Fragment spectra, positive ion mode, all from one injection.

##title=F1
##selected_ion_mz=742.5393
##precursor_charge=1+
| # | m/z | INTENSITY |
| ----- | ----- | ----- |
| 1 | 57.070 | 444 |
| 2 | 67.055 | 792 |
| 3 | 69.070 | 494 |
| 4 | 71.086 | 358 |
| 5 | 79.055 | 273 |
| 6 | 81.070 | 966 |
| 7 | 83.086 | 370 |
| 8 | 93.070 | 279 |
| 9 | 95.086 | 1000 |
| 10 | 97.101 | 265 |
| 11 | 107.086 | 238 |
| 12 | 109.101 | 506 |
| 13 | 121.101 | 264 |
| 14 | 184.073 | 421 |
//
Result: Ion C41H77NO8P+, likely [M+H]+ of C41H76NO8P; structure open. Class: Glycerophospholipids. (p = 0.91). RT 6.3 min.
Peaks:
  57.070 = C4H9+
  67.055 = C5H7+
  69.070 = C5H9+
  71.086 = C5H11+
  79.055 = C6H7+
  81.070 = C6H9+
  83.086 = C6H11+
  93.070 = C7H9+
  95.086 = C7H11+
  97.101 = C7H13+
  107.086 = C8H11+
  109.101 = C8H13+
  121.101 = C9H13+
  184.073 = C5H15NO4P+

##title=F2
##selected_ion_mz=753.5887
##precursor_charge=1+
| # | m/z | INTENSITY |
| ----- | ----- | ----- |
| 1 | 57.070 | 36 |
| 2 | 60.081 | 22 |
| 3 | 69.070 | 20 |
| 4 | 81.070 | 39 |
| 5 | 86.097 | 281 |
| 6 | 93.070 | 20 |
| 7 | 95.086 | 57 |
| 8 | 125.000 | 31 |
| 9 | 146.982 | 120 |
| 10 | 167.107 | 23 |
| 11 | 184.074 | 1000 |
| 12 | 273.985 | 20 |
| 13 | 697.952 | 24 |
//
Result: Composition C41H83N2NaO6P+; not identified further. Class: Sphingolipids. (p = 0.91). RT 6.9 min.
Peaks:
  86.097 = C5H12N+
  95.086 = C7H11+
  146.982 = C2H5NaO4P+

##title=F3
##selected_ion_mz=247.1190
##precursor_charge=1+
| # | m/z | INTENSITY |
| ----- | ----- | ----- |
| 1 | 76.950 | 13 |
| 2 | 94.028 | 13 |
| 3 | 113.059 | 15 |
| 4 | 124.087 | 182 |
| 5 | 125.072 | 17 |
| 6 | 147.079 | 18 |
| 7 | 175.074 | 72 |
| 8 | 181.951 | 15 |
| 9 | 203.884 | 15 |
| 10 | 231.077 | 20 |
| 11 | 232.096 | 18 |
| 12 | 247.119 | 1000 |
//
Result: Composition C12H15N4O2+; not identified further. (p = 0.97). RT 3.2 min.
Peaks:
  94.028 = C5H4NO+ (C7H11N3O lost)
  113.059 = C6H9O2+ (C6H6N4 lost)
  124.087 = C6H10N3+ (C6H5NO2 lost)
  175.074 = C9H9N3O+•
  247.119 = precursor

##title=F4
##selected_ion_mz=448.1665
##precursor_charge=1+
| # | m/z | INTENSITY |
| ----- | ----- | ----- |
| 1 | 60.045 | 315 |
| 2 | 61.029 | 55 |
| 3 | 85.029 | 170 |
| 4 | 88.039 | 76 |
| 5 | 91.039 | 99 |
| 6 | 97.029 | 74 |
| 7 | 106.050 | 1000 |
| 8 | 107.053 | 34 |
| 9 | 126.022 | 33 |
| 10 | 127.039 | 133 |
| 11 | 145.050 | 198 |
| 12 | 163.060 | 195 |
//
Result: Formula only (level 4): ion C15H30NO14+; adduct uncertain. RT 0.3 min.
Peaks:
  61.029 = C2H5O2+
  85.029 = C4H5O2+
  91.039 = C3H7O3+
  97.029 = C5H5O2+
  127.039 = C6H7O3+
  145.050 = C6H9O4+
  163.060 = C6H11O5+

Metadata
Organism or sample type: Homo sapiens
Instrument: Q Exactive
Material: human milk
